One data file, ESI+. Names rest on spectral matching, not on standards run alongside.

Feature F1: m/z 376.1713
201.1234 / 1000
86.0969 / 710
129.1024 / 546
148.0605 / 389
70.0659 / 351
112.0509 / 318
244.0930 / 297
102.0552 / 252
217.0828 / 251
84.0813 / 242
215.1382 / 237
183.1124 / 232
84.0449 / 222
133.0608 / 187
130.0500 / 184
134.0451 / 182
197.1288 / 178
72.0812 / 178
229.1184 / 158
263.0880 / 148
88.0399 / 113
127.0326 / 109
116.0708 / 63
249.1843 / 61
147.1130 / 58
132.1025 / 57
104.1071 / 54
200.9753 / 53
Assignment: C15H26N3O8+; most likely C15H25N3O8 as [M+H]+. No structure assigned. (p = 0.98). RT = 173 s.
Peak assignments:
- 70.0659 C4H8N+
- 72.0812 C4H10N+
- 84.0449 C4H6NO+
- 84.0813 C5H10N+
- 86.0969 C5H12N+
- 88.0399 C3H6NO2+
- 102.0552 C4H8NO2+
- 104.1071 C5H14NO+
- 112.0509 C4H6N3O+
- 116.0708 C5H10NO2+
- 129.1024 C6H13N2O+
- 130.0500 C5H8NO3+
- 132.1025 C6H14NO2+
- 133.0608 C4H9N2O3+
- 134.0451 C4H8NO4+
- 147.1130 C6H15N2O2+
- 148.0605 C5H10NO4+
- 183.1124 C9H15N2O2+
- 197.1288 C10H17N2O2+
- 201.1234 C9H17N2O3+
- 217.0828 C8H13N2O5+
- 229.1184 C10H17N2O4+
- 244.0930 C9H14N3O5+
- 263.0880 C9H15N2O7+

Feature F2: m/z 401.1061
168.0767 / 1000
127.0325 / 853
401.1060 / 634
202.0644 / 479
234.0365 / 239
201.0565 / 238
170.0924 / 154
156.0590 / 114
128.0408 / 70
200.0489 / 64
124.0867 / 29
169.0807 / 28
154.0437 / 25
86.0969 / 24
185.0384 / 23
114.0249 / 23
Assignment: C14H21N6O4S2+; most likely C14H20N6O4S2 as [M+H]+. No structure assigned. Likely class: Carboxylic acids and derivatives. (p = 0.95). RT = 174 s.
Peak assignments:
- 127.0325 C5H7N2S+
- 156.0590 C6H10N3S+
- 168.0767 C7H10N3O2+
- 170.0924 C7H12N3O2+
- 200.0489 C7H10N3O2S+
- 202.0644 C7H12N3O2S+
- 234.0365 C7H12N3O2S2+
- 401.1060 C14H21N6O4S2+ precursor
Ranked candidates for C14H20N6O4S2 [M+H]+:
- ovothiol A disulfide, Cn1cnc(SSc2ncn(C)c2CC(N)C(=O)O)c1CC(N)C(=O)O, p=0.44
- Cn1cnc(CC(N)C(=O)O)c1SSc1c(CC(N)C(=O)O)ncn1C, p=0.14
- other, p=0.42

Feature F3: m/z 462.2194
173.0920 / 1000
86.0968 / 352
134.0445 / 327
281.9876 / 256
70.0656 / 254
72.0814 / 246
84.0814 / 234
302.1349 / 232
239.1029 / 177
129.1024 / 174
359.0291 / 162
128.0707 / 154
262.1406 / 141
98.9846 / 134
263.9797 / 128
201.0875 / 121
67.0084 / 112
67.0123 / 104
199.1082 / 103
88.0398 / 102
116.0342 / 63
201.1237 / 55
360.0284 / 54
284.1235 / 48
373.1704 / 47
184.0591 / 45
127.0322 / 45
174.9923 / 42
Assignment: C18H32N5O9+; most likely C18H31N5O9 as [M+H]+. No structure assigned. Likely class: Carboxylic acids and derivatives. (p = 0.94). RT = 174 s.
Peak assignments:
- 70.0656 C4H8N+
- 72.0814 C4H10N+
- 84.0814 C5H10N+
- 86.0968 C5H12N+
- 88.0398 C3H6NO2+
- 116.0342 C4H6NO3+
- 128.0707 C6H10NO2+
- 129.1024 C6H13N2O+
- 134.0445 C4H8NO4+
- 173.0920 C7H13N2O3+
- 199.1082 C9H15N2O3+
- 201.0875 C8H13N2O4+
- 201.1237 C9H17N2O3+
- 239.1029 C11H15N2O4+
- 262.1406 C10H20N3O5+
- 302.1349 C12H20N3O6+
Ranked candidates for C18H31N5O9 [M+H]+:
- Ala-gamma-Glu-meso-Dap-Ala, CC(N)C(=O)NC(CCC(=O)NC(CCCC(N)C(=O)O)C(=O)NC(C)C(=O)O)C(=O)O, p=0.49
- other, p=0.51

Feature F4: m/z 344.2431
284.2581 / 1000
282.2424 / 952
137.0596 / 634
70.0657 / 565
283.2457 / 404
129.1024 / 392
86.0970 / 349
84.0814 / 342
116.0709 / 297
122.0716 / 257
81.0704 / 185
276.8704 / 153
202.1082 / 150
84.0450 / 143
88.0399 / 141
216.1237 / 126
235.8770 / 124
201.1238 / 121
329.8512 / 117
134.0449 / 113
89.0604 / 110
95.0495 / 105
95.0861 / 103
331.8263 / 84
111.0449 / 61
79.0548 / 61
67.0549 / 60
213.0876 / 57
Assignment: C18H34NO5+; most likely C18H33NO5 as [M+H]+. No structure assigned. (p = 0.91). RT = 175 s.
Peak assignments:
- 67.0549 C5H7+
- 70.0657 C4H8N+
- 79.0548 C6H7+
- 81.0704 C6H9+
- 84.0450 C4H6NO+
- 84.0814 C5H10N+
- 86.0970 C5H12N+
- 88.0399 C3H6NO2+
- 95.0495 C6H7O+
- 95.0861 C7H11+
- 111.0449 C6H7O2+
- 116.0709 C5H10NO2+
- 134.0449 C4H8NO4+
- 137.0596 C8H9O2+
- 202.1082 C9H16NO4+
- 216.1237 C10H18NO4+
- 282.2424 C17H32NO2+ loss of CH2O3
Ranked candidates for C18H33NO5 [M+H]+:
- N-Myristoyl Aspartic acid, CCCCCCCCCCCCCC(=O)NC(CC(=O)O)C(=O)O, p=0.21
- 2-[carboxymethyl(tetradecanoyl)amino]acetic acid, CCCCCCCCCCCCCC(=O)N(CC(=O)O)CC(=O)O, p=0.06
- other, p=0.73

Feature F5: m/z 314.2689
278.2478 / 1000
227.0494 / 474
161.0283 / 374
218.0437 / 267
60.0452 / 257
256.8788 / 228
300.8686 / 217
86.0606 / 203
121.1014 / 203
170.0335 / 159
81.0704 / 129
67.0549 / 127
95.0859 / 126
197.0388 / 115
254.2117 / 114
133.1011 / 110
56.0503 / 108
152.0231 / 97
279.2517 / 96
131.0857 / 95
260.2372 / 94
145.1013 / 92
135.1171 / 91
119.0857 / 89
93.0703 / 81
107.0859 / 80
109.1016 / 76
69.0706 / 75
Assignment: C18H36NO3+; most likely C18H35NO3 as [M+H]+. No structure assigned. (p = 0.90). RT = 178 s.
Peak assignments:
- 56.0503 C3H6N+
- 60.0452 C2H6NO+
- 67.0549 C5H7+
- 69.0706 C5H9+
- 81.0704 C6H9+
- 86.0606 C4H8NO+
- 93.0703 C7H9+
- 95.0859 C7H11+
- 107.0859 C8H11+
- 109.1016 C8H13+
- 119.0857 C9H11+
- 121.1014 C9H13+
- 131.0857 C10H11+
- 133.1011 C10H13+
- 135.1171 C10H15+
- 145.1013 C11H13+
- 254.2117 C15H28NO2+ loss of C3H8O
- 260.2372 C18H30N+ loss of 3 H2O
- 278.2478 C18H32NO+ loss of 2 H2O

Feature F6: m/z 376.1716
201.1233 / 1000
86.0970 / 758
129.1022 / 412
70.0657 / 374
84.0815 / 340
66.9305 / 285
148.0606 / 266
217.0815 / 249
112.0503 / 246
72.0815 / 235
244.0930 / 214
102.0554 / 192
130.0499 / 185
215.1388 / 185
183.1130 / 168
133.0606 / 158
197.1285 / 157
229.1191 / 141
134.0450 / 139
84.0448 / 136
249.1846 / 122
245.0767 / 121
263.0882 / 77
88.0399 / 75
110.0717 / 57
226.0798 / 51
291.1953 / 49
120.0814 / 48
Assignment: C15H26N3O8+; most likely C15H25N3O8 as [M+H]+. No structure assigned. (p = 0.97). RT = 179 s.
Peak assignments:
- 70.0657 C4H8N+
- 72.0815 C4H10N+
- 84.0448 C4H6NO+
- 84.0815 C5H10N+
- 86.0970 C5H12N+
- 88.0399 C3H6NO2+
- 102.0554 C4H8NO2+
- 110.0717 C5H8N3+
- 112.0503 C4H6N3O+
- 120.0814 C8H10N+
- 129.1022 C6H13N2O+
- 130.0499 C5H8NO3+
- 133.0606 C4H9N2O3+
- 134.0450 C4H8NO4+
- 148.0606 C5H10NO4+
- 183.1130 C9H15N2O2+
- 197.1285 C10H17N2O2+
- 201.1233 C9H17N2O3+
- 215.1388 C10H19N2O3+
- 217.0815 C8H13N2O5+
- 229.1191 C10H17N2O4+
- 244.0930 C9H14N3O5+
- 245.0767 C9H13N2O6+
- 263.0882 C9H15N2O7+

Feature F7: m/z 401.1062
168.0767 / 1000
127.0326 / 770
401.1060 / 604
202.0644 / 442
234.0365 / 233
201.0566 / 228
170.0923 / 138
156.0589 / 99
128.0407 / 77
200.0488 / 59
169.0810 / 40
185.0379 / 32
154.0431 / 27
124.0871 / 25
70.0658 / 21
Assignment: C14H21N6O4S2+; most likely C14H20N6O4S2 as [M+H]+. No structure assigned. Likely class: Carboxylic acids and derivatives. (p = 0.95). RT = 179 s.
Peak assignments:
- 127.0326 C5H7N2S+
- 156.0589 C6H10N3S+
- 168.0767 C7H10N3O2+
- 170.0923 C7H12N3O2+
- 200.0488 C7H10N3O2S+
- 202.0644 C7H12N3O2S+
- 234.0365 C7H12N3O2S2+
- 401.1060 C14H21N6O4S2+ precursor
Ranked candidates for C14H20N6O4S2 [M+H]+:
- ovothiol A disulfide, Cn1cnc(SSc2ncn(C)c2CC(N)C(=O)O)c1CC(N)C(=O)O, p=0.44
- Cn1cnc(CC(N)C(=O)O)c1SSc1c(CC(N)C(=O)O)ncn1C, p=0.14
- other, p=0.42

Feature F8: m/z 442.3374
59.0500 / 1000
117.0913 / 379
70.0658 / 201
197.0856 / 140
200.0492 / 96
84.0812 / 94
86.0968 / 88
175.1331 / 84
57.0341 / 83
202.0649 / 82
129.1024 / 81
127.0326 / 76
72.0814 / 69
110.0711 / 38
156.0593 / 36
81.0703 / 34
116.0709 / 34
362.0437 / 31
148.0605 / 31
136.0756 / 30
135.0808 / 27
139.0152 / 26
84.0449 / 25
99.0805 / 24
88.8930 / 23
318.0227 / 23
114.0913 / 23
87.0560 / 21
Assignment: The ion is C21H48NO8+. Likely class: Organooxygen compounds. (p = 0.90). RT = 181 s.
Peak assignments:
- 57.0341 C3H5O+
- 59.0500 C3H7O+
- 117.0913 C6H13O2+
- 175.1331 C9H19O3+

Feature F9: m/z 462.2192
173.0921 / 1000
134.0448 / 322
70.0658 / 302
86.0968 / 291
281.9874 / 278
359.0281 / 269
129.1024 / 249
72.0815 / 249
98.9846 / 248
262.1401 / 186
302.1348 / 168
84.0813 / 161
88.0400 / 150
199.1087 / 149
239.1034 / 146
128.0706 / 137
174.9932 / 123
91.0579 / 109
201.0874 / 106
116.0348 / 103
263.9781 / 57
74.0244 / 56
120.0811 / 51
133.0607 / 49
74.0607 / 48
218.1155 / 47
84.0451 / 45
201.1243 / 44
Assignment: C18H32N5O9+; most likely C18H31N5O9 as [M+H]+. No structure assigned. Likely class: Carboxylic acids and derivatives. (p = 0.94). RT = 182 s.
Peak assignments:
- 70.0658 C4H8N+
- 72.0815 C4H10N+
- 74.0244 C2H4NO2+
- 74.0607 C3H8NO+
- 84.0451 C4H6NO+
- 84.0813 C5H10N+
- 86.0968 C5H12N+
- 88.0400 C3H6NO2+
- 116.0348 C4H6NO3+
- 120.0811 C8H10N+
- 128.0706 C6H10NO2+
- 129.1024 C6H13N2O+
- 133.0607 C4H9N2O3+
- 134.0448 C4H8NO4+
- 173.0921 C7H13N2O3+
- 199.1087 C9H15N2O3+
- 201.0874 C8H13N2O4+
- 201.1243 C9H17N2O3+
- 239.1034 C11H15N2O4+
- 262.1401 C10H20N3O5+
- 302.1348 C12H20N3O6+
Ranked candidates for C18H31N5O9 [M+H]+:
- Ala-gamma-Glu-meso-Dap-Ala, CC(N)C(=O)NC(CCC(=O)NC(CCCC(N)C(=O)O)C(=O)NC(C)C(=O)O)C(=O)O, p=0.49
- other, p=0.51

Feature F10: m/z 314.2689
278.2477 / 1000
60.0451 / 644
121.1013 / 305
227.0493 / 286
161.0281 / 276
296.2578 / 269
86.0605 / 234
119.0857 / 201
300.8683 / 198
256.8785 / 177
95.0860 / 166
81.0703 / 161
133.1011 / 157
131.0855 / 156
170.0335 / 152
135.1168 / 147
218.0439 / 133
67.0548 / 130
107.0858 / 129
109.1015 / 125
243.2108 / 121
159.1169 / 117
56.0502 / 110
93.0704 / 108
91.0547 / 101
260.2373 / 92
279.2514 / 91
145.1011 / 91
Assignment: C18H36NO3+; most likely C18H35NO3 as [M+H]+. No structure assigned. (p = 0.90). RT = 184 s.
Peak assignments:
- 56.0502 C3H6N+
- 60.0451 C2H6NO+
- 67.0548 C5H7+
- 81.0703 C6H9+
- 86.0605 C4H8NO+
- 91.0547 C7H7+
- 93.0704 C7H9+
- 95.0860 C7H11+
- 107.0858 C8H11+
- 109.1015 C8H13+
- 119.0857 C9H11+
- 121.1013 C9H13+
- 131.0855 C10H11+
- 133.1011 C10H13+
- 135.1168 C10H15+
- 145.1011 C11H13+
- 159.1169 C12H15+
- 243.2108 C18H27+ loss of H9NO3
- 260.2373 C18H30N+ loss of 3 H2O
- 278.2477 C18H32NO+ loss of 2 H2O

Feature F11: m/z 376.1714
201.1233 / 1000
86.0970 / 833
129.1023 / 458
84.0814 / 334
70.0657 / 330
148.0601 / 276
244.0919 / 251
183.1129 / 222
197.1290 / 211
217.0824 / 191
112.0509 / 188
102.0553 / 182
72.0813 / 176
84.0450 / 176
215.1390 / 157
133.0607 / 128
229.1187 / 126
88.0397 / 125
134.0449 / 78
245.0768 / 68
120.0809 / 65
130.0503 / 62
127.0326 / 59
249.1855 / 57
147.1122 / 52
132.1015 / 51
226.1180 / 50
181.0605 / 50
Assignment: C15H26N3O8+; most likely C15H25N3O8 as [M+H]+. No structure assigned. (p = 0.98). RT = 184 s.
Peak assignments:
- 70.0657 C4H8N+
- 72.0813 C4H10N+
- 84.0450 C4H6NO+
- 84.0814 C5H10N+
- 86.0970 C5H12N+
- 88.0397 C3H6NO2+
- 102.0553 C4H8NO2+
- 112.0509 C4H6N3O+
- 120.0809 C8H10N+
- 129.1023 C6H13N2O+
- 130.0503 C5H8NO3+
- 132.1015 C6H14NO2+
- 133.0607 C4H9N2O3+
- 134.0449 C4H8NO4+
- 148.0601 C5H10NO4+
- 181.0605 C8H9N2O3+
- 183.1129 C9H15N2O2+
- 197.1290 C10H17N2O2+
- 201.1233 C9H17N2O3+
- 215.1390 C10H19N2O3+
- 217.0824 C8H13N2O5+
- 229.1187 C10H17N2O4+
- 245.0768 C9H13N2O6+

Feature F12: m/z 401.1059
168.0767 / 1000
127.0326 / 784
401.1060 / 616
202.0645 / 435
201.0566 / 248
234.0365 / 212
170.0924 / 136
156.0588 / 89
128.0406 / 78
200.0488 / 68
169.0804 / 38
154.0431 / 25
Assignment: C14H21N6O4S2+; most likely C14H20N6O4S2 as [M+H]+. No structure assigned. Likely class: Carboxylic acids and derivatives. (p = 0.95). RT = 185 s.
Peak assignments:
- 127.0326 C5H7N2S+
- 156.0588 C6H10N3S+
- 168.0767 C7H10N3O2+
- 170.0924 C7H12N3O2+
- 200.0488 C7H10N3O2S+
- 202.0645 C7H12N3O2S+
- 234.0365 C7H12N3O2S2+
- 401.1060 C14H21N6O4S2+ precursor
Ranked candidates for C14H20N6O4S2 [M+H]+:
- ovothiol A disulfide, Cn1cnc(SSc2ncn(C)c2CC(N)C(=O)O)c1CC(N)C(=O)O, p=0.44
- Cn1cnc(CC(N)C(=O)O)c1SSc1c(CC(N)C(=O)O)ncn1C, p=0.14
- other, p=0.42

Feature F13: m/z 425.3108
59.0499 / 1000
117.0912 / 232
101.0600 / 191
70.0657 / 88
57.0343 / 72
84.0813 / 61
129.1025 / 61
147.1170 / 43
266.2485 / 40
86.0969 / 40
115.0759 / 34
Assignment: Level 3: C21H44O8 | [M+H]+ | PPG (7) or isomer | C(OC(C)CO)C(C)OCC(C)OCC(C)OCC(C)OCC(C)OCC(C)O. Compound class: Organooxygen compounds. RT = 185 s.
Peak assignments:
- 57.0343 C3H5O+
- 59.0499 C3H7O+
- 115.0759 C6H11O2+
- 117.0912 C6H13O2+

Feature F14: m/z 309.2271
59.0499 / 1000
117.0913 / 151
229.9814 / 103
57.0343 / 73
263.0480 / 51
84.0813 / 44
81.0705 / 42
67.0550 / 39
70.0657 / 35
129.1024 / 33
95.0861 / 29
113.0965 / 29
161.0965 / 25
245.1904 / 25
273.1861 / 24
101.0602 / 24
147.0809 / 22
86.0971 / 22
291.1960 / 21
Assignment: C15H33O6+; most likely C15H32O6 as [M+H]+. No structure assigned. Likely class: Organooxygen compounds. (p = 0.94). RT = 188 s.
Peak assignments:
- 57.0343 C3H5O+
- 59.0499 C3H7O+
- 81.0705 C6H9+
- 117.0913 C6H13O2+
Ranked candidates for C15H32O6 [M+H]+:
- PPG (5), CC(O)COC(C)COC(C)COC(C)COC(C)CO, p=0.28
- CC(O)COCC(C)OC(C)COCC(C)OC(C)CO, p=0.08
- CC(O)COC(C)COCC(C)OCC(C)OCC(C)O, p=0.04
- OCCCOCCCOCCCOCCCOCCCO, p=0.03
- other, p=0.57

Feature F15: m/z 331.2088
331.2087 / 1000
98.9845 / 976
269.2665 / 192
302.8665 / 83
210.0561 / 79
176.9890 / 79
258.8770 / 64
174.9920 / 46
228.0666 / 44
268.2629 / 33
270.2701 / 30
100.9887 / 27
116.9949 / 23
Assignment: C15H32NaO6+; most likely C15H32O6 as [M+Na]+. No structure assigned. Likely class: Organooxygen compounds. Another ion of the same compound would help confirm this. (p = 0.93). RT = 189 s

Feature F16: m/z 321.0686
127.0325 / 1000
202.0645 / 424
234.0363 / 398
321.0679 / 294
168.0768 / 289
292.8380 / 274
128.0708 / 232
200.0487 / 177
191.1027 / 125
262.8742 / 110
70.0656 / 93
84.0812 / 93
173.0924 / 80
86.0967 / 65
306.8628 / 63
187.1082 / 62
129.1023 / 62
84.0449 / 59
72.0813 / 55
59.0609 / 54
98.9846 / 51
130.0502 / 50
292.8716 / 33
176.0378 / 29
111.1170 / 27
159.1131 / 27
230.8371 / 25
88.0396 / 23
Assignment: C10H17N4O4S2+; most likely C10H16N4O4S2 as [M+H]+. No structure assigned. Likely class: Carboxylic acids and derivatives. (p = 0.92). RT = 190 s.
Peak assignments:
- 59.0609 C2H7N2+
- 70.0656 C4H8N+
- 72.0813 C4H10N+
- 84.0449 C4H6NO+
- 84.0812 C5H10N+
- 86.0967 C5H12N+
- 127.0325 C5H7N2S+
- 128.0708 C6H10NO2+
- 129.1023 C6H13N2O+
- 130.0502 C5H8NO3+
- 168.0768 C7H10N3O2+
- 173.0924 C7H13N2O3+
- 187.1082 C8H15N2O3+
- 191.1027 C7H15N2O4+
- 200.0487 C7H10N3O2S+
- 202.0645 C7H12N3O2S+
- 234.0363 C7H12N3O2S2+ loss of C3H5NO2
- 321.0679 C10H17N4O4S2+ precursor
Ranked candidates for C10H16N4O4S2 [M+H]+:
- Cn1cnc(SSCC(N)C(=O)O)c1CC(N)C(=O)O (in silico), p=0.10
- other, p=0.90

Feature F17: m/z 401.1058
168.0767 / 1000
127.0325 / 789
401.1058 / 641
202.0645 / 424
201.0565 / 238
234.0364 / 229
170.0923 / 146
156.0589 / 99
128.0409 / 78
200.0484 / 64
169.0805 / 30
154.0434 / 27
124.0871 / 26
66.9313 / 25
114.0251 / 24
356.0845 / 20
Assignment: C14H21N6O4S2+; most likely C14H20N6O4S2 as [M+H]+. No structure assigned. Likely class: Carboxylic acids and derivatives. (p = 0.95). RT = 190 s.
Peak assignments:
- 127.0325 C5H7N2S+
- 156.0589 C6H10N3S+
- 168.0767 C7H10N3O2+
- 170.0923 C7H12N3O2+
- 200.0484 C7H10N3O2S+
- 202.0645 C7H12N3O2S+
- 234.0364 C7H12N3O2S2+
- 401.1058 C14H21N6O4S2+ precursor
Ranked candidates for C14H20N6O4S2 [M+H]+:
- ovothiol A disulfide, Cn1cnc(SSc2ncn(C)c2CC(N)C(=O)O)c1CC(N)C(=O)O, p=0.44
- Cn1cnc(CC(N)C(=O)O)c1SSc1c(CC(N)C(=O)O)ncn1C, p=0.14
- other, p=0.42

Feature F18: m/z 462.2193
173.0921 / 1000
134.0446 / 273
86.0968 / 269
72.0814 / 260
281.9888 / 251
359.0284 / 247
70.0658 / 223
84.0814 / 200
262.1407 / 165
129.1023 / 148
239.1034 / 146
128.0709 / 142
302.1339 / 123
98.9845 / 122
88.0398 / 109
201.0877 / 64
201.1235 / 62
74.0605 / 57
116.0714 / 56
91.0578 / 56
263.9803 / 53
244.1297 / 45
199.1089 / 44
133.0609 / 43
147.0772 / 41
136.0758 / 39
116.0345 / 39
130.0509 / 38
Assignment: C18H32N5O9+; most likely C18H31N5O9 as [M+H]+. No structure assigned. Likely class: Carboxylic acids and derivatives. (p = 0.93). RT = 194 s.
Peak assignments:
- 70.0658 C4H8N+
- 72.0814 C4H10N+
- 74.0605 C3H8NO+
- 84.0814 C5H10N+
- 86.0968 C5H12N+
- 88.0398 C3H6NO2+
- 116.0714 C5H10NO2+
- 128.0709 C6H10NO2+
- 129.1023 C6H13N2O+
- 133.0609 C4H9N2O3+
- 134.0446 C4H8NO4+
- 147.0772 C5H11N2O3+
- 173.0921 C7H13N2O3+
- 199.1089 C9H15N2O3+
- 201.0877 C8H13N2O4+
- 201.1235 C9H17N2O3+
- 239.1034 C11H15N2O4+
- 244.1297 C10H18N3O4+
- 262.1407 C10H20N3O5+
Ranked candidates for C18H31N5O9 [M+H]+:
- Ala-gamma-Glu-meso-Dap-Ala, CC(N)C(=O)NC(CCC(=O)NC(CCCC(N)C(=O)O)C(=O)NC(C)C(=O)O)C(=O)O, p=0.49
- other, p=0.51

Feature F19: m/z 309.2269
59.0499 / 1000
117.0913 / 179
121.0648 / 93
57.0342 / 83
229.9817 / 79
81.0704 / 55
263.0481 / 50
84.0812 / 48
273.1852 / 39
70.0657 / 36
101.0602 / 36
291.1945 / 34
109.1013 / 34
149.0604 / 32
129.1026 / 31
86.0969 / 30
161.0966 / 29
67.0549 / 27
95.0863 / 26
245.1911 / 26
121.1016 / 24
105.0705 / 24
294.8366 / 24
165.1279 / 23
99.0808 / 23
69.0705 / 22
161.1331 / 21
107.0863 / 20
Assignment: C15H33O6+; most likely C15H32O6 as [M+H]+. No structure assigned. Likely class: Organooxygen compounds. (p = 0.94). RT = 194 s.
Peak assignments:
- 57.0342 C3H5O+
- 59.0499 C3H7O+
- 81.0704 C6H9+
- 117.0913 C6H13O2+
- 121.0648 C8H9O+

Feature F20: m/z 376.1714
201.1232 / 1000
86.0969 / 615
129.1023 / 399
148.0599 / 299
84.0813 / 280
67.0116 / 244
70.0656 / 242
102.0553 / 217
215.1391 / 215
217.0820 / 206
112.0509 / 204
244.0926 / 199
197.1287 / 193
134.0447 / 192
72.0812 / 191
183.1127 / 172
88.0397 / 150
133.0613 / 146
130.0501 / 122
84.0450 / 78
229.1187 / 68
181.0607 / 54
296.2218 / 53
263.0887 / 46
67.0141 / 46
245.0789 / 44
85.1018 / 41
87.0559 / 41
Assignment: C15H26N3O8+; most likely C15H25N3O8 as [M+H]+. No structure assigned. (p = 0.97). RT = 195 s.
Peak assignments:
- 70.0656 C4H8N+
- 72.0812 C4H10N+
- 84.0450 C4H6NO+
- 84.0813 C5H10N+
- 85.1018 C6H13+
- 86.0969 C5H12N+
- 87.0559 C3H7N2O+
- 88.0397 C3H6NO2+
- 102.0553 C4H8NO2+
- 112.0509 C4H6N3O+
- 129.1023 C6H13N2O+
- 130.0501 C5H8NO3+
- 133.0613 C4H9N2O3+
- 134.0447 C4H8NO4+
- 148.0599 C5H10NO4+
- 181.0607 C8H9N2O3+
- 183.1127 C9H15N2O2+
- 197.1287 C10H17N2O2+
- 201.1232 C9H17N2O3+
- 215.1391 C10H19N2O3+
- 217.0820 C8H13N2O5+
- 229.1187 C10H17N2O4+
- 244.0926 C9H14N3O5+
- 263.0887 C9H15N2O7+

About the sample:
Source: Bathymodiolus azoricus
Mass spectrometer: Q Exactive
Preparation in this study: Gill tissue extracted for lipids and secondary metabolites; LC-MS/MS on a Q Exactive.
Material: gill tissue
Study: Bathymodiolus comp
Repository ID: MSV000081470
